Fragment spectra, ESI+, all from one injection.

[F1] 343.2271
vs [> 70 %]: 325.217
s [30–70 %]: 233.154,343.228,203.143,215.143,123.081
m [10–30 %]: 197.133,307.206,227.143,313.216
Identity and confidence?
Ion formula C22H31O3+; adduct and structure open. (p = 1.00). tR 10.7 min.
Assigned peaks: m/z 123.081 C8H11O+; m/z 197.133 C15H17+; m/z 203.143 C14H19O+; m/z 215.143 C15H19O+; m/z 227.143 C16H19O+; m/z 233.154 C15H21O2+; m/z 307.206 C22H27O+ (2 H2O lost); m/z 313.216 C21H29O2+ (CH2O lost); m/z 325.217 C22H29O2+ (H2O lost); m/z 343.228 precursor

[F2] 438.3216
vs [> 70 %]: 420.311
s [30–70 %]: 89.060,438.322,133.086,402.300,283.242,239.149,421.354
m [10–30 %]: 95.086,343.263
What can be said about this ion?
Ion formula C25H44NO5+; adduct and structure open. (p = 0.99). tR 10.7 min.
Assigned peaks: m/z 95.086 C7H11+; m/z 343.263 C23H35O2+ (C2H9NO3 lost); m/z 402.300 C25H40NO3+ (2 H2O lost); m/z 420.311 C25H42NO4+ (H2O lost); m/z 438.322 precursor

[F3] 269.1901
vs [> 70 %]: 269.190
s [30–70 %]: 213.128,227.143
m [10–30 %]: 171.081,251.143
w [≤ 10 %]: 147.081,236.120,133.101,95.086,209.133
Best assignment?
Ion formula C19H25O+; adduct and structure open. (p = 1.00). tR 10.7 min.
Assigned peaks: m/z 95.086 C7H11+; m/z 133.101 C10H13+; m/z 147.081 C10H11O+; m/z 171.081 C12H11O+ (C7H14 lost); m/z 209.133 C16H17+ (C3H8O lost); m/z 213.128 C15H17O+ (C4H8 lost); m/z 227.143 C16H19O+ (C3H6 lost); m/z 269.190 precursor

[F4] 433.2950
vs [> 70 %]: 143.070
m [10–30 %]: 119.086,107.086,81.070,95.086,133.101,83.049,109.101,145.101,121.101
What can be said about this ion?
Ion formula C26H41O5+; adduct and structure open. (p = 1.00). tR 10.7 min.
Assigned peaks: m/z 81.070 C6H9+; m/z 83.049 C5H7O+; m/z 95.086 C7H11+; m/z 107.086 C8H11+; m/z 109.101 C8H13+; m/z 119.086 C9H11+; m/z 121.101 C9H13+; m/z 133.101 C10H13+; m/z 143.070 C7H11O3+; m/z 145.101 C11H13+

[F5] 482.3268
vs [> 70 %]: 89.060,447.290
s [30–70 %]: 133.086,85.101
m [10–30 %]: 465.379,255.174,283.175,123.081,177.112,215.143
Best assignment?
Likely formula C30H40O4 ([M+NH4]+, ion C30H44NO4+). (p = 0.97). tR 10.7 min.
Assigned peaks: m/z 85.101 C6H13+; m/z 123.081 C8H11O+; m/z 215.143 C15H19O+; m/z 255.174 C18H23O+; m/z 447.290 C30H39O3+ (H2O + NH3 lost)

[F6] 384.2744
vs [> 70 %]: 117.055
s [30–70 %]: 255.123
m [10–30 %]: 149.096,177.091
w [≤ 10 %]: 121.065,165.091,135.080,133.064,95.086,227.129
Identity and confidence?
Likely formula C21H34O5 ([M+NH4]+, ion C21H38NO5+). Class: Benzene and substituted derivatives. (p = 0.97). tR 10.7 min.
Chance of each structure for C21H34O5 [M+NH4]+: 0.17 COC(=O)COCCOCCOc1ccc(C(C)(C)CC(C)(C)C)cc1 (in silico); 0.83 something else
Assigned peaks: m/z 95.086 C7H11+; m/z 117.055 C5H9O3+; m/z 121.065 C8H9O+; m/z 133.064 C9H9O+; m/z 135.080 C9H11O+; m/z 149.096 C10H13O+; m/z 165.091 C10H13O2+; m/z 177.091 C11H13O2+; m/z 227.129 C12H19O4+; m/z 255.123 C13H19O5+

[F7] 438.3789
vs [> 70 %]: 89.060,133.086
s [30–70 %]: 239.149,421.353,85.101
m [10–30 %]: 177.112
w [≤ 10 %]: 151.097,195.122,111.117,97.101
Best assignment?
Likely formula C23H48O6 ([M+NH4]+, ion C23H52NO6+). Class: Organooxygen compounds. (p = 0.97). tR 10.7 min.
Chance of each structure for C23H48O6 [M+NH4]+: 0.30 2-[2-[2-[2-(2-tridecoxyethoxy)ethoxy]ethoxy]ethoxy]ethanol, CCCCCCCCCCCCCOCCOCCOCCOCCOCCO; 0.70 something else
Assigned peaks: m/z 85.101 C6H13+; m/z 97.101 C7H13+; m/z 111.117 C8H15+; m/z 151.097 C6H15O4+; m/z 195.122 C8H19O5+; m/z 239.149 C10H23O6+; m/z 421.353 C23H49O6+ (NH3 lost)

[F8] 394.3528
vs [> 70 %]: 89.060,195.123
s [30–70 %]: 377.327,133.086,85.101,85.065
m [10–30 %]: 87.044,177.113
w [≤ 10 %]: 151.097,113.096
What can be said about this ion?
Likely formula C21H44O5 ([M+NH4]+, ion C21H48NO5+). Class: Organooxygen compounds. (p = 0.97). tR 10.7 min.
Chance of each structure for C21H44O5 [M+NH4]+: 0.39 2-[2-[2-(2-tridecoxyethoxy)ethoxy]ethoxy]ethanol, CCCCCCCCCCCCCOCCOCCOCCOCCO; 0.11 2-[2-[2-[2-(11-methyldodecoxy)ethoxy]ethoxy]ethoxy]ethanol, CC(C)CCCCCCCCCCOCCOCCOCCOCCO; 0.03 CCCCCCCCCC(C)CCOCCOCCOCCOCCO (in silico); 0.47 something else
Assigned peaks: m/z 85.065 C5H9O+; m/z 85.101 C6H13+; m/z 87.044 C4H7O2+; m/z 113.096 C7H13O+; m/z 151.097 C6H15O4+; m/z 195.123 C8H19O5+; m/z 377.327 C21H45O5+ (NH3 lost)

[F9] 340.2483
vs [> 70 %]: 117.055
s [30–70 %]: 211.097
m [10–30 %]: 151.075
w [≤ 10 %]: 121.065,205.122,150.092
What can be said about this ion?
Ion formula C19H34NO4+; adduct and structure open. Class: Benzene and substituted derivatives. (p = 1.00). tR 10.7 min.
Assigned peaks: m/z 117.055 C5H9O3+; m/z 121.065 C8H9O+; m/z 150.092 C9H12NO+; m/z 151.075 C9H11O2+; m/z 211.097 C11H15O4+

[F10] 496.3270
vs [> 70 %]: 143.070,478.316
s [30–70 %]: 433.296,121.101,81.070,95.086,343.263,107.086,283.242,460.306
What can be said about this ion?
Ion formula C27H46NO7+; adduct and structure open. (p = 0.96). tR 10.7 min.
Assigned peaks: m/z 81.070 C6H9+; m/z 95.086 C7H11+; m/z 107.086 C8H11+; m/z 121.101 C9H13+; m/z 143.070 C7H11O3+; m/z 283.242 C21H31+; m/z 343.263 C23H35O2+; m/z 433.296 C26H41O5+ (CH5NO2 lost); m/z 460.306 C27H42NO5+ (2 H2O lost); m/z 478.316 C27H44NO6+ (H2O lost)

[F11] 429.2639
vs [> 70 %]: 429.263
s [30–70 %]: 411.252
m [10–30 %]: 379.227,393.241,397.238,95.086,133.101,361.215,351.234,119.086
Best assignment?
Ion formula C26H37O5+; adduct and structure open. (p = 0.99). tR 10.8 min.
Assigned peaks: m/z 95.086 C7H11+; m/z 119.086 C9H11+; m/z 133.101 C10H13+; m/z 379.227 C25H31O3+ (CH6O2 lost); m/z 397.238 C25H33O4+ (CH4O lost); m/z 411.252 C26H35O4+ (H2O lost); m/z 429.263 precursor

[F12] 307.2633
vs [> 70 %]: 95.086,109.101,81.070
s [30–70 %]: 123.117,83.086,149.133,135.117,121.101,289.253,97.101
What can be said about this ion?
Likely formula C20H34O2 ([M+H]+, ion C20H35O2+). (p = 0.79). tR 10.9 min.
Assigned peaks: m/z 81.070 C6H9+; m/z 83.086 C6H11+; m/z 95.086 C7H11+; m/z 97.101 C7H13+; m/z 109.101 C8H13+; m/z 121.101 C9H13+; m/z 123.117 C9H15+; m/z 135.117 C10H15+; m/z 149.133 C11H17+; m/z 289.253 C20H33O+ (H2O lost)

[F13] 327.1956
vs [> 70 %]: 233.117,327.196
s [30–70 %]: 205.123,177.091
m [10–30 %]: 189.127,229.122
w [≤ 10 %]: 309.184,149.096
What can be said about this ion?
Ion formula C21H27O3+; adduct and structure open. (p = 0.99). tR 10.9 min.
Assigned peaks: m/z 149.096 C10H13O+; m/z 177.091 C11H13O2+; m/z 189.127 C13H17O+; m/z 205.123 C13H17O2+; m/z 229.122 C15H17O2+ (C6H10O lost); m/z 233.117 C14H17O3+ (C7H10 lost); m/z 309.184 C21H25O2+ (H2O lost); m/z 327.196 precursor

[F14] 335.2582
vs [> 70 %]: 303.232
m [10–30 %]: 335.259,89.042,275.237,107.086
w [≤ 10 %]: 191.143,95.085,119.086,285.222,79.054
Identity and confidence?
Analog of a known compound (CC1=C(CCC(C)CC(=O)O)C2(C)CCCC(C)(C)C2C(=O)C1); mass difference +14.0157, +CH2. That gives C21H34O3 ([M+H]+). Treat the relationship as a lead only. tR 10.9 min.
Assigned peaks: m/z 79.054 C6H7+; m/z 95.085 C7H11+; m/z 107.086 C8H11+; m/z 119.086 C9H11+; m/z 191.143 C13H19O+; m/z 275.237 C19H31O+ (C2H4O2 lost); m/z 285.222 C20H29O+ (CH6O2 lost); m/z 303.232 C20H31O2+ (CH4O lost); m/z 335.259 precursor

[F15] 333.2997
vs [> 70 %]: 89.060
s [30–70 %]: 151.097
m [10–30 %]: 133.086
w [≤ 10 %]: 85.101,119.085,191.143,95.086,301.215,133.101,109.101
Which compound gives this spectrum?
Likely formula C19H40O4 ([M+H]+, ion C19H41O4+). Class: Organooxygen compounds. (p = 0.96). tR 11.0 min.
Chance of each structure for C19H40O4 [M+H]+: 0.51 2-[2-(2-tridecoxyethoxy)ethoxy]ethanol, CCCCCCCCCCCCCOCCOCCOCCO; 0.49 something else
Assigned peaks: m/z 85.101 C6H13+; m/z 95.086 C7H11+; m/z 109.101 C8H13+; m/z 119.085 C9H11+; m/z 133.101 C10H13+; m/z 151.097 C6H15O4+

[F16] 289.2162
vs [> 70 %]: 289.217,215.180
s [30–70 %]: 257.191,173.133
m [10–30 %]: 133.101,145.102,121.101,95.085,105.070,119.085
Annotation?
Ion formula C19H29O2+; adduct and structure open. (p = 1.00). tR 11.0 min.
Assigned peaks: m/z 95.085 C7H11+; m/z 105.070 C8H9+; m/z 119.085 C9H11+; m/z 121.101 C9H13+; m/z 133.101 C10H13+; m/z 145.102 C11H13+; m/z 173.133 C13H17+; m/z 215.180 C16H23+ (C3H6O2 lost); m/z 257.191 C18H25O+ (CH4O lost); m/z 289.217 precursor

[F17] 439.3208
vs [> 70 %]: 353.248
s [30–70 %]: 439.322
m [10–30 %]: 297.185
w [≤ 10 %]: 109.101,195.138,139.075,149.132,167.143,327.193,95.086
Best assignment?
Ion formula C29H43O3+; adduct and structure open. (p = 0.97). tR 11.1 min.
Assigned peaks: m/z 95.086 C7H11+; m/z 109.101 C8H13+; m/z 139.075 C8H11O2+; m/z 149.132 C11H17+; m/z 167.143 C11H19O+; m/z 195.138 C12H19O2+; m/z 297.185 C20H25O2+; m/z 353.248 C24H33O2+ (C5H10O lost); m/z 439.322 precursor

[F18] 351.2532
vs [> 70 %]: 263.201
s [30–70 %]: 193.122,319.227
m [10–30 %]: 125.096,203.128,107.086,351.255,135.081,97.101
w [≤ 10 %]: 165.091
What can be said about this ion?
Likely formula C21H34O4 ([M+H]+, ion C21H35O4+). (p = 0.87). tR 11.1 min.
Assigned peaks: m/z 97.101 C7H13+; m/z 107.086 C8H11+; m/z 125.096 C8H13O+; m/z 135.081 C9H11O+; m/z 165.091 C10H13O2+; m/z 193.122 C12H17O2+; m/z 203.128 C10H19O4+; m/z 263.201 C17H27O2+ (C4H8O2 lost); m/z 319.227 C20H31O3+ (CH4O lost); m/z 351.255 precursor

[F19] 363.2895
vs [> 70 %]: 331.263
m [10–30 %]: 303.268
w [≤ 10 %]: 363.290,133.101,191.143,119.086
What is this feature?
Ion formula C23H39O3+; adduct and structure open. (p = 1.00). tR 11.2 min.
Assigned peaks: m/z 119.086 C9H11+; m/z 133.101 C10H13+; m/z 191.143 C13H19O+; m/z 303.268 C21H35O+ (C2H4O2 lost); m/z 331.263 C22H35O2+ (CH4O lost); m/z 363.290 precursor

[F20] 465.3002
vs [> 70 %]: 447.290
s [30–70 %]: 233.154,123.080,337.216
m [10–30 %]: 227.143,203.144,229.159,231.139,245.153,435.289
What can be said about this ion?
Tentative composition C30H41O4+. (p = 0.88). tR 11.4 min.
Assigned peaks: m/z 123.080 C8H11O+; m/z 203.144 C14H19O+; m/z 227.143 C16H19O+; m/z 229.159 C16H21O+; m/z 233.154 C15H21O2+; m/z 337.216 C23H29O2+; m/z 435.289 C29H39O3+ (CH2O lost); m/z 447.290 C30H39O3+ (H2O lost)

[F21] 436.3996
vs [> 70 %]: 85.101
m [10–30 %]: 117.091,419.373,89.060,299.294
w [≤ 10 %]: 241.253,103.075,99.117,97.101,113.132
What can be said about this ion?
Likely formula C24H50O5 ([M+NH4]+, ion C24H54NO5+). Class: Organooxygen compounds. (p = 0.96). tR 11.7 min.
Chance of each structure for C24H50O5 [M+NH4]+: 0.07 CCCCCCCCCCCCCOCC(C)OCC(C)OCC(C)OCCO (in silico); 0.06 CCCCCCCCCCCCCOCC(C)OCC(C)OCCOCCOC (in silico); 0.87 something else
Assigned peaks: m/z 85.101 C6H13+; m/z 97.101 C7H13+; m/z 99.117 C7H15+; m/z 103.075 C5H11O2+; m/z 113.132 C8H17+; m/z 117.091 C6H13O2+; m/z 419.373 C24H51O5+ (NH3 lost)

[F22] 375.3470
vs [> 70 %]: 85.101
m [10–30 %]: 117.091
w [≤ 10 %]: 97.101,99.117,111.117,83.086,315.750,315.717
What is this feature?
Ion formula C22H47O4+; adduct and structure open. (p = 0.94). tR 11.7 min.
Assigned peaks: m/z 83.086 C6H11+; m/z 85.101 C6H13+; m/z 97.101 C7H13+; m/z 99.117 C7H15+; m/z 111.117 C8H15+; m/z 117.091 C6H13O2+

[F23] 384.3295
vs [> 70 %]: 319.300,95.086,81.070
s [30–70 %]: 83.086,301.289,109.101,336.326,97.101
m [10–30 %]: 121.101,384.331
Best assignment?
Likely formula C23H45NOS ([M+H]+, ion C23H46NOS+). (p = 0.85). tR 11.8 min.
Assigned peaks: m/z 81.070 C6H9+; m/z 83.086 C6H11+; m/z 95.086 C7H11+; m/z 97.101 C7H13+; m/z 109.101 C8H13+; m/z 121.101 C9H13+; m/z 301.289 C22H37+ (CH9NOS lost); m/z 319.300 C22H39O+ (CH7NS lost); m/z 336.326 C22H42NO+ (CH4S lost); m/z 384.331 precursor

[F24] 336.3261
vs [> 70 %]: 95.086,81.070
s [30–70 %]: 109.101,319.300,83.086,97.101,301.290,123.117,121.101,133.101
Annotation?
Likely formula C22H41NO ([M+H]+, ion C22H42NO+). (p = 0.95). tR 11.9 min.
Assigned peaks: m/z 81.070 C6H9+; m/z 83.086 C6H11+; m/z 95.086 C7H11+; m/z 97.101 C7H13+; m/z 109.101 C8H13+; m/z 121.101 C9H13+; m/z 123.117 C9H15+; m/z 133.101 C10H13+; m/z 301.290 C22H37+ (H2O + NH3 lost); m/z 319.300 C22H39O+ (NH3 lost)

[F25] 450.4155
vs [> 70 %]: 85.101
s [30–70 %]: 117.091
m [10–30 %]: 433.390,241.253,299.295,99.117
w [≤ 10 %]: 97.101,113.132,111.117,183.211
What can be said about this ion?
Likely formula C25H52O5 ([M+NH4]+, ion C25H56NO5+). Class: Organooxygen compounds. (p = 0.97). tR 12.0 min.
Chance of each structure for C25H52O5 [M+NH4]+: 0.17 CCCCCCCCCCCCCOCC(C)OCC(C)OCC(C)OCC(C)O (in silico); 0.03 CC(C)CCCCCCCCCCOCC(C)OCC(C)OCC(C)OCC(C)O (in silico); 0.80 something else
Assigned peaks: m/z 85.101 C6H13+; m/z 97.101 C7H13+; m/z 99.117 C7H15+; m/z 111.117 C8H15+; m/z 113.132 C8H17+; m/z 117.091 C6H13O2+; m/z 183.211 C13H27+; m/z 241.253 C16H33O+; m/z 433.390 C25H53O5+ (NH3 lost)

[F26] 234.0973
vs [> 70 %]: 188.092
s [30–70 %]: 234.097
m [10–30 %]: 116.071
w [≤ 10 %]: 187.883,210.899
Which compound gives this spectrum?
Likely formula C9H15NO6 ([M+H]+, ion C9H16NO6+). Class: Carboxylic acids and derivatives. (p = 0.96). tR 12.2 min.
Chance of each structure for C9H15NO6 [M+H]+: 0.21 2-[bis(1-carboxyethyl)amino]propanoic acid, CC(C(=O)O)N(C(C)C(=O)O)C(C)C(=O)O; 0.08 2-[[(1S)-1-carboxyethyl]amino]hexanedioic acid, CC(NC(CCCC(=O)O)C(=O)O)C(=O)O; 0.71 something else
Assigned peaks: m/z 116.071 C5H10NO2+; m/z 188.092 C8H14NO4+ (CH2O2 lost); m/z 234.097 precursor

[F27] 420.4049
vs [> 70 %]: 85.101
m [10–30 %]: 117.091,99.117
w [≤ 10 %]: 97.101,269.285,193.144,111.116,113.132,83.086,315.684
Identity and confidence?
Likely formula C24H50O4 ([M+NH4]+, ion C24H54NO4+). (p = 0.97). tR 12.5 min.
Chance of each structure for C24H50O4 [M+NH4]+: 0.15 CCCCCCCCCCCCCCCOCC(C)OCC(C)OCC(C)O (in silico); 0.05 2-[2-(2-pentadecoxypropoxy)propoxy]propan-1-ol, CCCCCCCCCCCCCCCOC(C)COC(C)COC(C)CO; 0.80 something else
Assigned peaks: m/z 83.086 C6H11+; m/z 85.101 C6H13+; m/z 97.101 C7H13+; m/z 99.117 C7H15+; m/z 111.116 C8H15+; m/z 113.132 C8H17+; m/z 117.091 C6H13O2+; m/z 193.144 C9H21O4+

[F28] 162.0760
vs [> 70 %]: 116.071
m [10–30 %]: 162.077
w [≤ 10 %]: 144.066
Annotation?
Likely formula C6H11NO4 ([M+H]+, ion C6H12NO4+). (p = 0.89). tR 13.0 min.
Assigned peaks: m/z 116.071 C5H10NO2+ (CH2O2 lost); m/z 144.066 C6H10NO3+ (H2O lost); m/z 162.077 precursor

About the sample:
Source given for the study: Ocean Environmental Samples
Acquired on: Q Exactive
Method: Q Exactive LC-MS
Dataset: 220420 PlumesBlooms EnvMetabOrbi
